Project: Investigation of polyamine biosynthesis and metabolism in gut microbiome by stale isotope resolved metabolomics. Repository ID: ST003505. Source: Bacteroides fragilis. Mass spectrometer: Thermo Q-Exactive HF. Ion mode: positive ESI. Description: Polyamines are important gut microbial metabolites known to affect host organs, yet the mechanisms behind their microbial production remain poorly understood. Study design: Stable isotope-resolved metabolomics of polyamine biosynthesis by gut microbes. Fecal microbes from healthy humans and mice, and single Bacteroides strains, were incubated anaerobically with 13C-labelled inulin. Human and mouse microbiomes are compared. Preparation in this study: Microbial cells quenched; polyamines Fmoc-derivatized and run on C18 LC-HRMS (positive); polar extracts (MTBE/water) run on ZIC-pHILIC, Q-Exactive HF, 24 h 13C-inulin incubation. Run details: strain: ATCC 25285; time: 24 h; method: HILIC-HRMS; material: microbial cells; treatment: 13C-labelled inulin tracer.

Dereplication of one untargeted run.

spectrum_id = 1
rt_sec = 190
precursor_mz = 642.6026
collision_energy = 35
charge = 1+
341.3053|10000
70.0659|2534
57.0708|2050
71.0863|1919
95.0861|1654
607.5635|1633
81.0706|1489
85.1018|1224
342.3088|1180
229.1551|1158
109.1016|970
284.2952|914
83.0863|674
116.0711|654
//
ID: The ion is C39H80NO5+. (p = 1.00).
Peak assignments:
- 57.0708 C4H9+
- 71.0863 C5H11+
- 81.0706 C6H9+
- 83.0863 C6H11+
- 85.1018 C6H13+
- 95.0861 C7H11+
- 109.1016 C8H13+
- 284.2952 C18H38NO+
- 341.3053 C21H41O3+

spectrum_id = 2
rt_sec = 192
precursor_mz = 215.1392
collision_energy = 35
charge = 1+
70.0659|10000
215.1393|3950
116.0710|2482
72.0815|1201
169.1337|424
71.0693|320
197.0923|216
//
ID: [M+H]+, C10H18N2O3, CC(C)C(NC(=O)C1CCCN1)C(=O)O, H-Pro-Val-OH [level 2].
Peak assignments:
- 70.0659 C4H8N+ pyrrolinium (proline/pyrrolidine immonium)
- 72.0815 C4H10N+ valine immonium
- 116.0710 C5H10NO2+ (*NC(C(=O)O)C(C)C)
- 169.1337 C9H17N2O+
- 215.1393 C10H19N2O3+ precursor

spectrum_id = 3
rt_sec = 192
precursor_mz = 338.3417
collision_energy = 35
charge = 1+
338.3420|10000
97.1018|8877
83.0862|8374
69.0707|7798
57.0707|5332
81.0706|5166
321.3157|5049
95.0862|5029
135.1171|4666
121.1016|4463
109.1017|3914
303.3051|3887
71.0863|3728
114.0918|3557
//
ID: The ion is C22H44NO+. Class: Fatty Acyls. (p = 1.00).
Peak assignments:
- 57.0707 C4H9+
- 69.0707 C5H9+
- 71.0863 C5H11+
- 81.0706 C6H9+
- 83.0862 C6H11+
- 95.0862 C7H11+
- 97.1018 C7H13+
- 109.1017 C8H13+
- 114.0918 C6H12NO+
- 121.1016 C9H13+
- 135.1171 C10H15+
- 303.3051 C22H39+
- 321.3157 C22H41O+
- 338.3420 C22H44NO+ precursor

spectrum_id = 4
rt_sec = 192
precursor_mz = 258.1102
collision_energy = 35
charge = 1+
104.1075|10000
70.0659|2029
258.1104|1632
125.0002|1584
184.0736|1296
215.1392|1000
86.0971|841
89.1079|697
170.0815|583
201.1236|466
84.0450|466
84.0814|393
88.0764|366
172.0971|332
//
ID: The ion is C8H21NO6P+. Class: Glycerophospholipids. (p = 1.00).
Peak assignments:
- 70.0659 C4H8N+
- 84.0450 C4H6NO+
- 86.0971 C5H12N+
- 104.1075 C5H14NO+
- 125.0002 C2H6O4P+
- 170.0815 C8H12NO3+
- 184.0736 C5H15NO4P+
- 258.1104 C8H21NO6P+ precursor

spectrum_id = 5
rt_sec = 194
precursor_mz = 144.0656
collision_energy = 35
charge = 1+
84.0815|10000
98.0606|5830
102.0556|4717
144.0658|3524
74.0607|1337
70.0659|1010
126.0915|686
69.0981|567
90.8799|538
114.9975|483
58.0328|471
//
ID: The ion is C6H10NO3+. (p = 0.99).
Peak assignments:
- 70.0659 C4H8N+
- 74.0607 C3H8NO+
- 98.0606 C5H8NO+
- 102.0556 C4H8NO2+
- 144.0658 C6H10NO3+ precursor

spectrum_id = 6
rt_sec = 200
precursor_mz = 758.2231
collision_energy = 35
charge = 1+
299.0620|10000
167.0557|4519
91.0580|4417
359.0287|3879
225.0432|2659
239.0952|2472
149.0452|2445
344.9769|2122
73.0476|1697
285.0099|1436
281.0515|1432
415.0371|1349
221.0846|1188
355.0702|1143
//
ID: No annotation.

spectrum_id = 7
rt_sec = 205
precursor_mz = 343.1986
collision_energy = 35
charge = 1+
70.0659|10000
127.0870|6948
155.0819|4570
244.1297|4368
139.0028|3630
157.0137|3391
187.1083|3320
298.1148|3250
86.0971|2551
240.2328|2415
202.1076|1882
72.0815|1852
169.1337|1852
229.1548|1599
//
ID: Likely formula C15H26N4O5 ([M+H]+, ion C15H27N4O5+). (p = 0.95).
Peak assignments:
- 70.0659 C4H8N+
- 72.0815 C4H10N+
- 86.0971 C5H12N+
- 127.0870 C6H11N2O+
- 155.0819 C7H11N2O2+
- 157.0137 C6H5O5+
- 169.1337 C9H17N2O+
- 187.1083 C8H15N2O3+
- 202.1076 C9H16NO4+
- 229.1548 C11H21N2O3+
- 244.1297 C10H18N3O4+

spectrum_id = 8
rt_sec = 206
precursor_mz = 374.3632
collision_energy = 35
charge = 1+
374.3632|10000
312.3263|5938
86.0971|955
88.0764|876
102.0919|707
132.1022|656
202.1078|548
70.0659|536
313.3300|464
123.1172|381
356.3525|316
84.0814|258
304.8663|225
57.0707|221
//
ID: The ion is C22H48NO3+. (p = 0.96).
Peak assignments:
- 70.0659 C4H8N+
- 84.0814 C5H10N+
- 86.0971 C5H12N+
- 88.0764 C4H10NO+
- 102.0919 C5H12NO+
- 123.1172 C9H15+
- 132.1022 C6H14NO2+
- 312.3263 C20H42NO+
- 356.3525 C22H46NO2+
- 374.3632 C22H48NO3+ precursor
